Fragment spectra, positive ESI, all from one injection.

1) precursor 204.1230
(76.076,6) <C3H10NO+> / (81.070,10) <C6H9+> / (86.061,38) <C4H8NO+> / (97.065,8) <C6H9O+> / (101.060,7) <C5H9O2+> / (109.065,8) <C7H9O+ (loss of C2H9NO3)> / (111.044,8) <C6H7O2+ (loss of C3H11NO2)> / (114.055,32) <C5H8NO2+ (loss of C4H10O2)> / (123.081,7) <C8H11O+ (loss of CH7NO3)> / (141.091,20) <C8H13O2+ (loss of CH5NO2)> / (143.070,10) <C7H11O3+ (loss of C2H7NO)> / (144.102,29) <C7H14NO2+ (loss of C2H4O2)> / (151.076,6) <C9H11O2+ (loss of 2 H2O + NH3)> / (158.120,7) / (162.076,12) <C6H12NO4+ (loss of C3H6)> / (168.102,88) <C9H14NO2+ (loss of 2 H2O)> / (169.088,15) / (169.107,11) / (186.112,100) <C9H16NO3+ (loss of H2O)> / (187.099,11) / (187.118,11) / (204.125,6) <precursor>
Identity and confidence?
Ion formula C9H18NO4+; adduct and structure open. (p = 0.99). tR 0.9 min.

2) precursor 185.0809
(81.071,4) / (83.086,24) <C6H11+> / (88.022,21) / (93.071,3) / (95.087,4) / (97.066,9) / (97.103,10) / (107.087,4) / (110.037,3) / (111.045,4) / (111.081,4) / (121.102,4) / (125.060,45) <C7H9O2+ (loss of C2H4O2)> / (125.097,4) / (153.020,7) / (153.055,100) <C8H9O3+ (loss of CH4O)> / (154.062,24) <C8H10O3+•> / (155.035,4) / (157.051,4) / (169.051,7) / (170.057,45) <C8H10O4+•> / (185.081,39) <precursor>
Best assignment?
Likely formula C9H12O4 ([M+H]+, ion C9H13O4+). Class: Phenols. (p = 0.99). tR 0.1 min.

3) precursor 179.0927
(95.061,24) <C5H7N2+ (loss of C3H4N2O)> / (110.072,2) / (120.056,4) <C6H6N3+ (loss of C2H5NO)> / (137.082,100) <C6H9N4+ (loss of C2H2O)> / (138.086,7) / (147.044,3) / (161.082,3) / (179.093,14) <precursor>
Best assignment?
Ion formula C8H11N4O+; adduct and structure open. (p = 1.00). tR 0.0 min.

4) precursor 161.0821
(78.034,2) / (79.030,10) <C4H3N2+ (loss of C4H6N2)> / (80.050,3) / (92.050,9) <C6H6N+ (loss of C2H3N3)> / (93.045,53) <C5H5N2+ (loss of C3H4N2)> / (94.040,3) / (94.054,3) / (95.061,17) <C5H7N2+ (loss of C3H2N2)> / (96.045,21) / (105.034,5) / (105.045,4) <C6H5N2+ (loss of C2H4N2)> / (107.061,6) <C6H7N2+ (loss of C2H2N2)> / (108.056,6) <C5H6N3+ (loss of C3H3N)> / (110.060,2) / (111.056,9) / (119.061,18) <C7H7N2+ (loss of CH2N2)> / (120.056,80) <C6H6N3+ (loss of C2H3N)> / (121.064,24) <C6H7N3+•> / (134.071,18) <C7H8N3+ (loss of HCN)> / (136.050,4) / (144.056,3) / (161.082,100) <precursor>
What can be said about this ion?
Ion formula C8H9N4+; adduct and structure open. (p = 0.97). tR 0.2 min.

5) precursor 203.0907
(81.070,10) <C6H9+> / (83.050,28) <C5H7O+> / (86.061,29) / (87.045,12) <C4H7O2+> / (101.060,74) <C5H9O2+> / (111.044,100) <C6H7O2+ (loss of C3H8O3)> / (112.049,8) / (114.055,16) / (123.081,10) <C8H11O+ (loss of CH4O4)> / (125.060,11) <C7H9O2+ (loss of C2H6O3)> / (129.055,68) <C6H9O3+ (loss of C3H6O2)> / (139.075,9) <C8H11O2+ (loss of CH2O2 + H2O)> / (141.091,14) <C8H13O2+ (loss of CH2O3)> / (147.065,21) <C6H11O4+ (loss of C3H4O)> / (159.033,15) / (168.102,24) / (169.086,12) / (184.133,32) / (185.012,28) / (186.112,24) / (188.070,8) / (203.091,55) <precursor>
Identity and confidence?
Ion formula C9H15O5+; adduct and structure open. (p = 0.98). tR 1.0 min.

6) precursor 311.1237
(84.045,34) <C4H6NO+> / (84.082,8) / (89.060,17) / (98.098,11) / (117.018,38) / (123.044,17) <C7H7O2+> / (130.050,20) <C5H8NO3+> / (136.076,99) <C8H10NO+> / (137.080,8) / (147.044,19) <C9H7O2+> / (156.079,12) / (165.055,100) <C9H9O3+> / (166.060,10) / (180.043,13) / (180.088,46) / (182.081,72) <C9H12NO3+> / (183.087,10) / (186.126,9) / (202.089,13) / (248.095,10) / (294.102,18) / (311.127,23) <precursor>
Which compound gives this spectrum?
Formula C14H18N2O6, ion [M+H]+. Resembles Glutamyltyrosine (NC(CCC(O)=NC(Cc1ccc(O)cc1)C(=O)O)C(=O)O) but not peak for peak; possibly an isomer. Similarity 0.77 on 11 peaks. tR 0.6 min.

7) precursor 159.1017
(81.070,11) <C6H9+ (loss of C2H6O3)> / (90.948,9) / (95.050,6) <C6H7O+ (loss of C2H8O2)> / (95.086,10) <C7H11+ (loss of CH2O2 + H2O)> / (97.065,100) <C6H9O+ (loss of C2H6O2)> / (98.069,8) / (99.044,7) <C5H7O2+ (loss of C3H8O)> / (113.060,20) <C6H9O2+ (loss of C2H6O)> / (113.964,43) / (114.092,5) / (123.081,9) <C8H11O+ (loss of 2 H2O)> / (125.060,7) <C7H9O2+ (loss of CH6O)> / (125.961,5) / (128.951,19) / (131.974,18) / (135.945,11) / (137.987,4) / (141.055,8) / (141.091,44) <C8H13O2+ (loss of H2O)> / (142.086,7) / (146.961,13) / (153.956,7)
Identity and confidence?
Likely formula C8H14O3 ([M+H]+, ion C8H15O3+). (p = 0.99). tR 0.8 min.

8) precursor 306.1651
(81.071,7) <C6H9+> / (84.045,22) <C4H6NO+> / (85.030,14) <C4H5O2+> / (86.097,59) <C5H12N+> / (102.055,49) <C4H8NO2+> / (127.039,20) <C6H7O3+> / (129.066,43) <C5H9N2O2+> / (132.102,67) <C6H14NO2+> / (147.076,99) <C5H11N2O3+> / (155.035,8) <C7H7O4+> / (173.082,11) <C8H13O4+> / (173.131,16) / (175.071,100) <C6H11N2O4+> / (176.076,13) / (183.115,13) / (187.099,7) / (191.062,15) / (201.126,12) / (219.134,46) <C9H19N2O4+ (loss of C3H5NO2)> / (261.033,12) / (288.159,15) / (306.166,18) <precursor>
Identity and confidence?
Likely formula C12H23N3O6 ([M+H]+, ion C12H24N3O6+). Class: Polypeptides. (p = 0.96). tR 0.7 min.
Candidates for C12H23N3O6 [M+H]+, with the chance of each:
- Ser-Ser-Leu, CC(C)CC(NC(=O)C(CO)NC(=O)C(N)CO)C(=O)O 0.14
- Ser-Ser-Ile, CCC(C)C(NC(=O)C(CO)NC(=O)C(N)CO)C(=O)O 0.07
- something else 0.79

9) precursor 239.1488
(89.060,100) <C4H9O2+> / (90.063,5) / (107.071,3) / (133.086,45) / (134.089,3) / (151.096,4) / (177.112,5) / (195.123,3) / (239.149,11) <precursor>
What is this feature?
Ion formula C10H23O6+; adduct and structure open. Class: Organooxygen compounds. Possibly formed in the source. (p = 1.00). tR 0.9 min.

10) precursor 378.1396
(85.029,10) <C4H5O2+> / (86.097,2) / (89.061,3) / (95.050,6) / (116.967,3) / (123.044,16) <C7H7O2+> / (133.087,2) / (140.047,51) <C7H8O3+•> / (141.051,5) / (145.050,5) <C6H9O4+> / (155.070,65) <C8H11O3+> / (156.076,7) / (180.089,7) / (181.050,9) <C9H9O4+> / (199.060,100) <C9H11O5+> / (200.063,11) / (251.083,6) / (269.094,6) / (283.178,3) / (305.162,5) / (333.157,7) / (356.068,9)
What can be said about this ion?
Glucosyringic acid, COc1cc(C(=O)O)cc(OC)c1OC1OC(CO)C(O)C(O)C1O or a close isomer (C15H20O10, [M+NH4]+). Class: Tannins. (p = 0.92). tR 1.0 min.
Candidates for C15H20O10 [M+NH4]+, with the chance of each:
- Glucosyringic acid, COc1cc(C(=O)O)cc(OC)c1OC1OC(CO)C(O)C(O)C1O 0.40
- Benzoic acid + 1O, 2MeO, O-Hex, COc1cc(C(=O)OC2OC(CO)C(O)C(O)C2O)cc(OC)c1O 0.12
- something else 0.48

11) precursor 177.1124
(79.055,2) / (81.070,8) <C6H9+ (loss of C2H8O4)> / (89.060,3) / (91.055,5) <C7H7+ (loss of CH10O4)> / (95.086,7) <C7H11+ (loss of CH6O4)> / (97.065,100) <C6H9O+ (loss of C2H8O3)> / (98.069,9) / (103.039,14) <C4H7O3+ (loss of C4H10O)> / (113.060,3) / (116.107,3) / (119.049,12) / (123.081,9) <C8H11O+ (loss of 3 H2O)> / (128.951,4) / (135.946,2) / (136.076,2) / (141.091,74) <C8H13O2+ (loss of 2 H2O)> / (142.094,8) / (146.961,5) / (147.044,3) / (161.060,2)
Identity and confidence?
Likely formula C8H16O4 ([M+H]+, ion C8H17O4+). (p = 0.96). tR 0.7 min.
Candidates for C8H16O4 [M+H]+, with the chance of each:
- CC(O)C1(O)CCC(O)OC1C (in silico) 0.18
- 2,3-Dihydropyrenophorolic acid, CC(O)CCC(O)CCC(=O)O 0.04
- something else 0.78

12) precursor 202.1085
(81.071,6) <C6H9+> / (87.045,5) / (106.953,4) / (114.056,7) / (133.103,4) / (147.118,5) / (157.102,6) / (161.082,100) <C8H9N4+ (loss of C2H3N)> / (162.087,6) / (175.114,23) / (179.093,65) / (202.111,9) <precursor>
What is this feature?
Ion formula C10H12N5+; adduct and structure open. (p = 0.99). tR 0.1 min.

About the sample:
Listed for the study as a whole: Homo sapiens, environmental samples
Mass spectrometer: Orbitrap (Q-Exactive)
Study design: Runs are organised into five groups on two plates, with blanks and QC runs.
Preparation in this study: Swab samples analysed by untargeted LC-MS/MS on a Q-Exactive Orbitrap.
Material: swab
